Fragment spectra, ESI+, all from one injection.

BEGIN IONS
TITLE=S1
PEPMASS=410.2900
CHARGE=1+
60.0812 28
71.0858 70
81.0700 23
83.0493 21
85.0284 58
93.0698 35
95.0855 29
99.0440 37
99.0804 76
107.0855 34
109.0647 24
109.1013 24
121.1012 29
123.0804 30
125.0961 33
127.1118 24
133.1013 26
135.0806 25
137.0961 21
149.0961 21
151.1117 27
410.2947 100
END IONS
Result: CAR 16:3;O, C23H39NO5, [M+H]+; acylcarnitine by its class-specific fragments. Retention time: 4.0 min.
Peak assignments: 410.2947 = C23H40NO5+ (precursor); 151.1117 = C10H15O+; 149.0961 = C10H13O+; 137.0961 = C9H13O+; 133.1013 = C10H13+; 127.1118 = C8H15O+; 109.1013 = C8H13+; 109.0647 = C7H9O+; 107.0855 = C8H11+; 99.0804 = C6H11O+; 99.0440 = C5H7O2+; 95.0855 = C7H11+; 93.0698 = C7H9+; 85.0284 = C4H5O2+; 83.0493 = C5H7O+; 81.0700 = C6H9+; 71.0858 = C5H11+; 60.0812 = C3H10N+

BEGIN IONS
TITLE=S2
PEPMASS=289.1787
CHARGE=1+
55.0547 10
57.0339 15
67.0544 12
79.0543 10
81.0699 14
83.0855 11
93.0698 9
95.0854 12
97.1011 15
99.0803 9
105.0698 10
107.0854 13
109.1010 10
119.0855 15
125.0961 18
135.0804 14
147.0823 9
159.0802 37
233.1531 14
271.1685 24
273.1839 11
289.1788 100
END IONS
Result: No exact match. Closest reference: FA 18:3;O2 ([M+H-H2O]+ 293.2111), shifted by -4.0313 (-H4). Ion formula C18H25O3+. The scaffold is a hypothesis. Retention time: 4.4 min.
Peak assignments: 289.1788 = C18H25O3+ (precursor); 271.1685 = C18H23O2+ (H2O lost); 159.0802 = C11H11O+; 119.0855 = C9H11+; 109.1010 = C8H13+; 107.0854 = C8H11+; 105.0698 = C8H9+; 97.1011 = C7H13+; 95.0854 = C7H11+; 93.0698 = C7H9+; 83.0855 = C6H11+; 81.0699 = C6H9+; 79.0543 = C6H7+; 67.0544 = C5H7+; 57.0339 = C3H5O+; 55.0547 = C4H7+

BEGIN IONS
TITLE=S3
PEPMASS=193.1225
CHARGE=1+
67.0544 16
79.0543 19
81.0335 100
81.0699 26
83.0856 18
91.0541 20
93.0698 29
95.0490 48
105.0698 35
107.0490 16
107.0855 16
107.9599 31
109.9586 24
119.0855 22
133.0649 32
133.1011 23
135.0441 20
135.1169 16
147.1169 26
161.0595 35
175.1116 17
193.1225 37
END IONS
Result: The ion is C12H17O2+. Estimated probability 1.00. Retention time: 4.0 min.
Peak assignments: 193.1225 = C12H17O2+ (precursor); 175.1116 = C12H15O+ (H2O lost); 147.1169 = C11H15+ (CH2O2 lost); 135.1169 = C10H15+ (C2H2O2 lost); 135.0441 = C8H7O2+ (C4H10 lost); 133.1011 = C10H13+ (C2H4O2 lost); 133.0649 = C9H9O+ (C3H8O lost); 119.0855 = C9H11+ (C3H6O2 lost); 107.0855 = C8H11+ (C4H6O2 lost); 107.0490 = C7H7O+ (C5H10O lost); 105.0698 = C8H9+ (C4H8O2 lost); 95.0490 = C6H7O+ (C6H10O lost); 93.0698 = C7H9+; 91.0541 = C7H7+; 83.0856 = C6H11+; 81.0699 = C6H9+; 81.0335 = C5H5O+; 79.0543 = C6H7+; 67.0544 = C5H7+

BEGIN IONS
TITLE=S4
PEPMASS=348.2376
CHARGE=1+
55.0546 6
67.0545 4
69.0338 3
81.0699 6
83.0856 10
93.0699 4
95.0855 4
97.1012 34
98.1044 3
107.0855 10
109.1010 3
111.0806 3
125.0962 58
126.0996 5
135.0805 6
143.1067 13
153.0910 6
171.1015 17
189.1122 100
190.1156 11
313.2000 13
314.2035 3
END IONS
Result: Likely formula C17H30O6 ([M+NH4]+, ion C17H34NO6+). Estimated probability 0.94. Retention time: 4.3 min.
Peak assignments: 313.2000 = C17H29O5+ (H2O + NH3 lost); 189.1122 = C9H17O4+; 171.1015 = C9H15O3+; 153.0910 = C9H13O2+; 143.1067 = C8H15O2+; 107.0855 = C8H11+; 97.1012 = C7H13+; 93.0699 = C7H9+; 83.0856 = C6H11+; 81.0699 = C6H9+; 55.0546 = C4H7+

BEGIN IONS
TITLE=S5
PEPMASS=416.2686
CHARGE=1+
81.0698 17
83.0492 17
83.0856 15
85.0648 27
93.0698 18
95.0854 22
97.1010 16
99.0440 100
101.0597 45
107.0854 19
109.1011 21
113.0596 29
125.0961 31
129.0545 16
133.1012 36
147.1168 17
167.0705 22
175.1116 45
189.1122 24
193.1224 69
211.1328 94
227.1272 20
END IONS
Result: Likely formula C21H34O7 ([M+NH4]+, ion C21H38NO7+). Estimated probability 0.97. Retention time: 4.2 min.
Peak assignments: 227.1272 = C12H19O4+; 211.1328 = C12H19O3+; 193.1224 = C12H17O2+; 189.1122 = C9H17O4+; 175.1116 = C12H15O+; 167.0705 = C9H11O3+; 147.1168 = C11H15+; 133.1012 = C10H13+; 129.0545 = C6H9O3+; 113.0596 = C6H9O2+; 109.1011 = C8H13+; 107.0854 = C8H11+; 101.0597 = C5H9O2+; 99.0440 = C5H7O2+; 97.1010 = C7H13+; 95.0854 = C7H11+; 93.0698 = C7H9+; 85.0648 = C5H9O+; 83.0856 = C6H11+; 83.0492 = C5H7O+; 81.0698 = C6H9+

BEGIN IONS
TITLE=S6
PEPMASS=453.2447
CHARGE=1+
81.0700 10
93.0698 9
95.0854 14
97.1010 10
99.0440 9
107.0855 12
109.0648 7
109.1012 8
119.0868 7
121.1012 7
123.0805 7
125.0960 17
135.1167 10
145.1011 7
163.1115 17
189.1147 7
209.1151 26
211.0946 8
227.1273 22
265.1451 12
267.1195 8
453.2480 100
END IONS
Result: The ion is C22H38NaO8+. Another ion of the same compound would help confirm this. Estimated probability 0.96. Retention time: 4.3 min.
Peak assignments: 453.2480 = C22H38NaO8+ (precursor); 267.1195 = C12H20NaO5+; 265.1451 = C15H21O4+; 163.1115 = C11H15O+; 145.1011 = C11H13+; 135.1167 = C10H15+; 119.0868 = C9H11+; 109.1012 = C8H13+; 109.0648 = C7H9O+; 107.0855 = C8H11+; 99.0440 = C5H7O2+; 97.1010 = C7H13+; 95.0854 = C7H11+; 93.0698 = C7H9+; 81.0700 = C6H9+

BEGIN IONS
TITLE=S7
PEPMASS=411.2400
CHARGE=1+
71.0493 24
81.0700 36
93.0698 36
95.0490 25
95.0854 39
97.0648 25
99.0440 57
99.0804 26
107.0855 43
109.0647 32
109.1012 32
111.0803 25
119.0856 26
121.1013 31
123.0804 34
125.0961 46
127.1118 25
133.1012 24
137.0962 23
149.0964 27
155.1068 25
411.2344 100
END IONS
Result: The ion is C22H35O7+. Estimated probability 0.97. Retention time: 4.2 min.
Peak assignments: 411.2344 = C22H35O7+ (precursor); 155.1068 = C9H15O2+; 149.0964 = C10H13O+; 137.0962 = C9H13O+; 133.1012 = C10H13+; 127.1118 = C8H15O+; 119.0856 = C9H11+; 111.0803 = C7H11O+; 109.1012 = C8H13+; 109.0647 = C7H9O+; 107.0855 = C8H11+; 99.0804 = C6H11O+; 99.0440 = C5H7O2+; 97.0648 = C6H9O+; 95.0854 = C7H11+; 95.0490 = C6H7O+; 93.0698 = C7H9+; 81.0700 = C6H9+; 71.0493 = C4H7O+

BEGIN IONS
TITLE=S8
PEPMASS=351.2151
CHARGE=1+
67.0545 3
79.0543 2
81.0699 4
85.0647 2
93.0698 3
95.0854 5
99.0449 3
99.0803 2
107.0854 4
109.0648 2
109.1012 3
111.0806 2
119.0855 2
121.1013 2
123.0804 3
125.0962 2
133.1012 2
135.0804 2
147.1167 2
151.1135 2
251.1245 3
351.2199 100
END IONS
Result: Precursor ion composition C20H31O5+; no structure assigned. Retention time: 4.0 min.
Peak assignments: 351.2199 = C20H31O5+ (precursor); 147.1167 = C11H15+; 133.1012 = C10H13+; 119.0855 = C9H11+; 111.0806 = C7H11O+; 109.1012 = C8H13+; 109.0648 = C7H9O+; 107.0854 = C8H11+; 99.0803 = C6H11O+; 99.0449 = C5H7O2+; 95.0854 = C7H11+; 93.0698 = C7H9+; 85.0647 = C5H9O+; 81.0699 = C6H9+; 79.0543 = C6H7+; 67.0545 = C5H7+

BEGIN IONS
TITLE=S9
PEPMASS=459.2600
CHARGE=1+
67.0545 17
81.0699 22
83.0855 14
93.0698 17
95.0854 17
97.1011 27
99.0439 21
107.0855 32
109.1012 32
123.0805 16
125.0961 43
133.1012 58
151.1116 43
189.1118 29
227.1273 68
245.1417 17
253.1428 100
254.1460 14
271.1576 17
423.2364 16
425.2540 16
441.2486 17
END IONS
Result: The ion is C23H39O9+. Estimated probability 0.96. Retention time: 4.3 min.
Peak assignments: 441.2486 = C23H37O8+ (H2O lost); 423.2364 = C23H35O7+ (2 H2O lost); 253.1428 = C14H21O4+; 227.1273 = C12H19O4+; 189.1118 = C9H17O4+; 151.1116 = C10H15O+; 133.1012 = C10H13+; 109.1012 = C8H13+; 107.0855 = C8H11+; 99.0439 = C5H7O2+; 97.1011 = C7H13+; 95.0854 = C7H11+; 93.0698 = C7H9+; 83.0855 = C6H11+; 81.0699 = C6H9+; 67.0545 = C5H7+

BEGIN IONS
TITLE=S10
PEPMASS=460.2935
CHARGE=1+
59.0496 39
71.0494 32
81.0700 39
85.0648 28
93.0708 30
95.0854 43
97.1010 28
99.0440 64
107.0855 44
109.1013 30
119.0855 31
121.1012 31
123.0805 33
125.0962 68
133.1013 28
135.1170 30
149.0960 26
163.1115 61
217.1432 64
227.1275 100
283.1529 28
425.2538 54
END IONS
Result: Likely formula C23H38O8 ([M+NH4]+, ion C23H42NO8+). Estimated probability 0.96. Retention time: 4.2 min.
Peak assignments: 425.2538 = C23H37O7+ (H2O + NH3 lost); 283.1529 = C15H23O5+; 227.1275 = C12H19O4+; 217.1432 = C11H21O4+; 163.1115 = C11H15O+; 149.0960 = C10H13O+; 135.1170 = C10H15+; 133.1013 = C10H13+; 119.0855 = C9H11+; 109.1013 = C8H13+; 107.0855 = C8H11+; 99.0440 = C5H7O2+; 97.1010 = C7H13+; 95.0854 = C7H11+; 93.0708 = C7H9+; 85.0648 = C5H9O+; 81.0700 = C6H9+; 71.0494 = C4H7O+; 59.0496 = C3H7O+

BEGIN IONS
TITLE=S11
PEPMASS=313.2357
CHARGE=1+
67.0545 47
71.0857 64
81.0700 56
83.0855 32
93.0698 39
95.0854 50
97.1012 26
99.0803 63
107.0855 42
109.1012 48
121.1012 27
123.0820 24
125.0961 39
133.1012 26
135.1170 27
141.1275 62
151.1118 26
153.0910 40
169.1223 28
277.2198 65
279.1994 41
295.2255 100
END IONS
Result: The ion is C18H33O4+. Estimated probability 1.00. Retention time: 4.2 min.
Peak assignments: 295.2255 = C18H31O3+ (H2O lost); 169.1223 = C10H17O2+; 153.0910 = C9H13O2+; 151.1118 = C10H15O+; 141.1275 = C9H17O+; 135.1170 = C10H15+; 133.1012 = C10H13+; 109.1012 = C8H13+; 107.0855 = C8H11+; 99.0803 = C6H11O+; 97.1012 = C7H13+; 95.0854 = C7H11+; 93.0698 = C7H9+; 83.0855 = C6H11+; 81.0700 = C6H9+; 71.0857 = C5H11+; 67.0545 = C5H7+

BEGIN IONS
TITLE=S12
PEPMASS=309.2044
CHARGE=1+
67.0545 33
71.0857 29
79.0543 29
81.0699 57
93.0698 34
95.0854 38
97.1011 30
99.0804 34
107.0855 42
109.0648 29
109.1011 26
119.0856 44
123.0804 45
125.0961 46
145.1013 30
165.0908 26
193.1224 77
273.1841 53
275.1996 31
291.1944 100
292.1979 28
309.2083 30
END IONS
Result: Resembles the [M+H-H2O]+ spectrum of FA 18:3;O2 (m/z 293.2111); the precursor differs by +O. That gives C18H29O4+. The link is tentative. Retention time: 4.2 min.
Peak assignments: 309.2083 = C18H29O4+ (precursor); 291.1944 = C18H27O3+ (H2O lost); 193.1224 = C12H17O2+; 165.0908 = C10H13O2+; 145.1013 = C11H13+; 119.0856 = C9H11+; 109.1011 = C8H13+; 109.0648 = C7H9O+; 107.0855 = C8H11+; 99.0804 = C6H11O+; 97.1011 = C7H13+; 95.0854 = C7H11+; 93.0698 = C7H9+; 81.0699 = C6H9+; 79.0543 = C6H7+; 67.0545 = C5H7+

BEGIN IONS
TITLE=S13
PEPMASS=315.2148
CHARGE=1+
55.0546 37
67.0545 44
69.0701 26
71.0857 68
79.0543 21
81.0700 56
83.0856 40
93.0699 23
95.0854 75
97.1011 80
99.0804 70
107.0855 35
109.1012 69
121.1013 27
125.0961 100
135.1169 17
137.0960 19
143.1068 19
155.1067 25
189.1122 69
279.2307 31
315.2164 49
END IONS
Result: Tentative composition C17H31O5+. Estimated probability 0.81. Retention time: 4.7 min.
Peak assignments: 315.2164 = C17H31O5+ (precursor); 189.1122 = C9H17O4+; 155.1067 = C9H15O2+; 143.1068 = C8H15O2+; 137.0960 = C9H13O+; 135.1169 = C10H15+; 109.1012 = C8H13+; 107.0855 = C8H11+; 99.0804 = C6H11O+; 97.1011 = C7H13+; 95.0854 = C7H11+; 93.0699 = C7H9+; 83.0856 = C6H11+; 81.0700 = C6H9+; 79.0543 = C6H7+; 71.0857 = C5H11+; 69.0701 = C5H9+; 67.0545 = C5H7+; 55.0546 = C4H7+

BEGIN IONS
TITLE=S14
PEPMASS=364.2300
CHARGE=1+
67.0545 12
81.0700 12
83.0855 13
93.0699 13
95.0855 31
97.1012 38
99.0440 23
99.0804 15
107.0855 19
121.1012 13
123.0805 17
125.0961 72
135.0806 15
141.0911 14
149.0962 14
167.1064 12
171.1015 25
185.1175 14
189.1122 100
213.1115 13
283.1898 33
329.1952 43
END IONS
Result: Likely formula C17H30O7 ([M+NH4]+, ion C17H34NO7+). Estimated probability 0.98. Retention time: 4.1 min.
Peak assignments: 329.1952 = C17H29O6+ (H2O + NH3 lost); 283.1898 = C16H27O4+ (CH7NO3 lost); 189.1122 = C9H17O4+; 185.1175 = C10H17O3+; 171.1015 = C9H15O3+; 167.1064 = C10H15O2+; 149.0962 = C10H13O+; 141.0911 = C8H13O2+; 107.0855 = C8H11+; 99.0804 = C6H11O+; 99.0440 = C5H7O2+; 97.1012 = C7H13+; 95.0855 = C7H11+; 93.0699 = C7H9+; 83.0855 = C6H11+; 81.0700 = C6H9+; 67.0545 = C5H7+

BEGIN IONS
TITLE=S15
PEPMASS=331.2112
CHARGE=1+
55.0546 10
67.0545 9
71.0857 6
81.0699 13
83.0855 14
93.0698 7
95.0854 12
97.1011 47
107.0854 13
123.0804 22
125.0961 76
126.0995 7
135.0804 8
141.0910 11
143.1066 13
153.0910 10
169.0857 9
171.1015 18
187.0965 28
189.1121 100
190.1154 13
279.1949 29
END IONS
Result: Likely formula C17H30O6 ([M+H]+, ion C17H31O6+). Estimated probability 0.94. Retention time: 4.3 min.
Candidates for C17H30O6 [M+H]+, with the chance of each: O=C(O)CCCCCCCOC(=O)CCCCCCCC(=O)O (in silico), p=0.10; none of these, p=0.90
Peak assignments: 189.1121 = C9H17O4+; 187.0965 = C9H15O4+; 171.1015 = C9H15O3+; 169.0857 = C9H13O3+; 153.0910 = C9H13O2+; 143.1066 = C8H15O2+; 141.0910 = C8H13O2+; 107.0854 = C8H11+; 97.1011 = C7H13+; 95.0854 = C7H11+; 93.0698 = C7H9+; 83.0855 = C6H11+; 81.0699 = C6H9+; 71.0857 = C5H11+; 67.0545 = C5H7+; 55.0546 = C4H7+

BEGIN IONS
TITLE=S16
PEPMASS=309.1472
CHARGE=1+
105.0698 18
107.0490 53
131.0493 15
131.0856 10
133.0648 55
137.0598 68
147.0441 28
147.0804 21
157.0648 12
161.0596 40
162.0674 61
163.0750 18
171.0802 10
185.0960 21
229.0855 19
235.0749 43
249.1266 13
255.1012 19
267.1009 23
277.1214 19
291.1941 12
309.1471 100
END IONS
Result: The ion is C20H21O3+. Estimated probability 0.98. Retention time: 4.4 min.
Peak assignments: 309.1471 = C20H21O3+ (precursor); 277.1214 = C19H17O2+ (CH4O lost); 267.1009 = C17H15O3+ (C3H6 lost); 255.1012 = C16H15O3+ (C4H6 lost); 249.1266 = C18H17O+ (C2H4O2 lost); 235.0749 = C16H11O2+ (C4H10O lost); 229.0855 = C14H13O3+ (C6H8 lost); 185.0960 = C13H13O+; 171.0802 = C12H11O+; 163.0750 = C10H11O2+; 161.0596 = C10H9O2+; 157.0648 = C11H9O+; 147.0804 = C10H11O+; 147.0441 = C9H7O2+; 137.0598 = C8H9O2+; 133.0648 = C9H9O+; 131.0856 = C10H11+; 131.0493 = C9H7O+; 107.0490 = C7H7O+; 105.0698 = C8H9+

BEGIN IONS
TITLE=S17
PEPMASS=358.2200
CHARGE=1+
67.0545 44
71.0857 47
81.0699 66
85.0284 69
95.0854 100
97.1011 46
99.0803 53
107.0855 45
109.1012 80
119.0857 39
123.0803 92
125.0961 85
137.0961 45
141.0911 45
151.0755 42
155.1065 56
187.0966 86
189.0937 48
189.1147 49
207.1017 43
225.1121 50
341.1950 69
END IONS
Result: The ion is C18H32NO6+. Estimated probability 0.97. Retention time: 4.6 min.
Peak assignments: 341.1950 = C18H29O6+ (NH3 lost); 225.1121 = C12H17O4+; 187.0966 = C9H15O4+; 155.1065 = C9H15O2+; 151.0755 = C9H11O2+; 141.0911 = C8H13O2+; 137.0961 = C9H13O+; 119.0857 = C9H11+; 109.1012 = C8H13+; 107.0855 = C8H11+; 99.0803 = C6H11O+; 97.1011 = C7H13+; 95.0854 = C7H11+; 85.0284 = C4H5O2+; 81.0699 = C6H9+; 71.0857 = C5H11+; 67.0545 = C5H7+

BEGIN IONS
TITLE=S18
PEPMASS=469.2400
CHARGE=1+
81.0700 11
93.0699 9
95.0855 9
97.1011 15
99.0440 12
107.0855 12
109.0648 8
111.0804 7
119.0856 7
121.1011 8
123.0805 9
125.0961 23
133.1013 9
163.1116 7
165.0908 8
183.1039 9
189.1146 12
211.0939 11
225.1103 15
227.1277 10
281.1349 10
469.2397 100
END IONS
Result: Likely formula C22H38O9 ([M+Na]+, ion C22H38NaO9+). Estimated probability 0.90. Retention time: 4.1 min.
Peak assignments: 469.2397 = C22H38NaO9+ (precursor); 281.1349 = C13H22NaO5+; 211.0939 = C9H16NaO4+; 165.0908 = C10H13O2+; 163.1116 = C11H15O+; 133.1013 = C10H13+; 119.0856 = C9H11+; 111.0804 = C7H11O+; 109.0648 = C7H9O+; 107.0855 = C8H11+; 99.0440 = C5H7O2+; 97.1011 = C7H13+; 95.0855 = C7H11+; 93.0699 = C7H9+; 81.0700 = C6H9+

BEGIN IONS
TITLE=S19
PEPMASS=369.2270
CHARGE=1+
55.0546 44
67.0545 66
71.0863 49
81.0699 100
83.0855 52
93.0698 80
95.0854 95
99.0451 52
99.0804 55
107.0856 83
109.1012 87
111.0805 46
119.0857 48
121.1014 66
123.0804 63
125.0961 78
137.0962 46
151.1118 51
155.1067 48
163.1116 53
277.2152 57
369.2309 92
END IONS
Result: The ion is C20H33O6+. Another ion of the same compound would help confirm this. Estimated probability 0.92. Retention time: 4.1 min.
Peak assignments: 369.2309 = C20H33O6+ (precursor); 277.2152 = C18H29O2+ (C2H4O4 lost); 163.1116 = C11H15O+; 155.1067 = C9H15O2+; 151.1118 = C10H15O+; 137.0962 = C9H13O+; 119.0857 = C9H11+; 111.0805 = C7H11O+; 109.1012 = C8H13+; 107.0856 = C8H11+; 99.0804 = C6H11O+; 99.0451 = C5H7O2+; 95.0854 = C7H11+; 93.0698 = C7H9+; 83.0855 = C6H11+; 81.0699 = C6H9+; 71.0863 = C5H11+; 67.0545 = C5H7+; 55.0546 = C4H7+

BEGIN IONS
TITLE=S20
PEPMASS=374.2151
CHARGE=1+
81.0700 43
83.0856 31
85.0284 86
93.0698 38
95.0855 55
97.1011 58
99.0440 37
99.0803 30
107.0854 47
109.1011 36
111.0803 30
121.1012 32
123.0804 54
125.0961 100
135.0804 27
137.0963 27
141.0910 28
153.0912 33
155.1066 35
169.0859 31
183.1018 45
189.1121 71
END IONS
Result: The ion is C18H32NO7+. Estimated probability 0.92. Retention time: 4.0 min.
Peak assignments: 189.1121 = C9H17O4+; 183.1018 = C10H15O3+; 169.0859 = C9H13O3+; 155.1066 = C9H15O2+; 153.0912 = C9H13O2+; 141.0910 = C8H13O2+; 137.0963 = C9H13O+; 111.0803 = C7H11O+; 109.1011 = C8H13+; 107.0854 = C8H11+; 99.0803 = C6H11O+; 99.0440 = C5H7O2+; 97.1011 = C7H13+; 95.0855 = C7H11+; 93.0698 = C7H9+; 85.0284 = C4H5O2+; 83.0856 = C6H11+; 81.0700 = C6H9+

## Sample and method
Organism or sample type: Homo sapiens
Acquired on: Q Exactive
Preparation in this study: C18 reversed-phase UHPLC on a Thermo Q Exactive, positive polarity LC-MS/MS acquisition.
Method: C18 RP-UHPLC, positive mode, Q Exactive
Material: feces
Title: ONR HumanStudy
